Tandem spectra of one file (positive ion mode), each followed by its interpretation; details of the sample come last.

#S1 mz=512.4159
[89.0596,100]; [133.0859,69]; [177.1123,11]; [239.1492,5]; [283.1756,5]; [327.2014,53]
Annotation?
Likely formula C26H54O8 ([M+NH4]+, ion C26H58NO8+). tR 11.9 min.
Candidates for C26H54O8 [M+NH4]+, with the chance of each: Dodecylheptaglycol, CCCCCCCCCCCCOCCOCCOCCOCCOCCOCCOCCO, p=30% | CCCCCCCCCCC(C)OCCOCCOCCOCCOCCOCCOCCO (in silico), p=5% | not listed, p=65%

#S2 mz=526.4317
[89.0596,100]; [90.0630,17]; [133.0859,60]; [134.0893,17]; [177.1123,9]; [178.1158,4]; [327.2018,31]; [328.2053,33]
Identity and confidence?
Likely formula C27H56O8 ([M+NH4]+, ion C27H60NO8+). tR 12.0 min.
Candidates for C27H56O8 [M+NH4]+, with the chance of each: CCCCCCCCCCCCCOCCOCCOCCOCCOCCOCCOCCO, p=18% | CCCCCCCCCCCC(C)OCCOCCOCCOCCOCCOCCOCCO (in silico), p=6% | not listed, p=76%

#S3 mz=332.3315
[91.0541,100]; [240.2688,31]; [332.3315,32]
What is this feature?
Fragments: 240.2688 C16H34N+, 91.0541 C7H7+. Benzyl-dimethyl-tetradecylammonium, CCCCCCCCCCCCCC[N+](C)(C)Cc1ccccc1 or a close isomer (C23H42N, [M]+). Likely class: Benzene and substituted derivatives. tR 11.8 min.
Candidates for C23H42N [M]+, with the chance of each: Benzyl-dimethyl-tetradecylammonium, CCCCCCCCCCCCCC[N+](C)(C)Cc1ccccc1, p=97% | not listed, p=3%

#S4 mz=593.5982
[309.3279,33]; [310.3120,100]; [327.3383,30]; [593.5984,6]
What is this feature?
Unassigned. tR 11.9 min.

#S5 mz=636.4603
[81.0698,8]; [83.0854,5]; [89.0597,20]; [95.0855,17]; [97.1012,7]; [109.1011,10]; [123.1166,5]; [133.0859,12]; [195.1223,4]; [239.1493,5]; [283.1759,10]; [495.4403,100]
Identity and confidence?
Fragments: 495.4403 C31H59O4+, 109.1011 C8H13+, 95.0855 C7H11+. Level 3: PE 28:0 | C33H66NO8P | [M+H]+. Only the total of carbons and double bonds is known. tR 11.9 min.

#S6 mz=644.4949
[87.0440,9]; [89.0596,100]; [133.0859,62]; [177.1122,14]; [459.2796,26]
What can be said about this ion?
Fragment formulas: 459.2796 C20H43O11+, 89.0596 C4H9O2+, 87.0440 C4H7O2+. Level 3: related to the [M+NH4]+ ion of Polidocanol, CCCCCCCCCCCCOCCOCCOCCOCCOCCOCCOCCOCCOCCO, with +C2H4O (+44.0262 Da). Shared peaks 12, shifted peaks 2. So [M+NH4]+ of C32H66O11. The formula is firmer than the structure. tR 11.9 min.

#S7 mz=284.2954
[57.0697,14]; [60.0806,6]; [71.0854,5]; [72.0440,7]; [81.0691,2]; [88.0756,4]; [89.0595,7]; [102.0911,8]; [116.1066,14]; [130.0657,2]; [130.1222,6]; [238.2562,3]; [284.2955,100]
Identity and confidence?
Peaks explained: 116.1066 C6H14NO+, 57.0697 C4H9+. The ion is C18H38NO+. Possibly formed in the source. tR 11.8 min.

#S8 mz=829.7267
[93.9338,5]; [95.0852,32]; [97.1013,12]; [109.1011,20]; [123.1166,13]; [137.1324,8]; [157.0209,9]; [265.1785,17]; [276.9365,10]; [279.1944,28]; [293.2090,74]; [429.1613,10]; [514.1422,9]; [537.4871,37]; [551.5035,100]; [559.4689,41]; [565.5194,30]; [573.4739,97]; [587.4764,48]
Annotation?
Fragments: 559.4689 C34H64NaO4+, 551.5035 C35H67O4+, 537.4871 C34H65O4+, 293.2090 C16H30NaO3+. Ion formula probably C51H98NaO6+. tR 11.9 min.

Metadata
MS platform: Orbitrap ID-X
Method: Orbitrap ID-X LC-MS/MS
Run type: blank
Study: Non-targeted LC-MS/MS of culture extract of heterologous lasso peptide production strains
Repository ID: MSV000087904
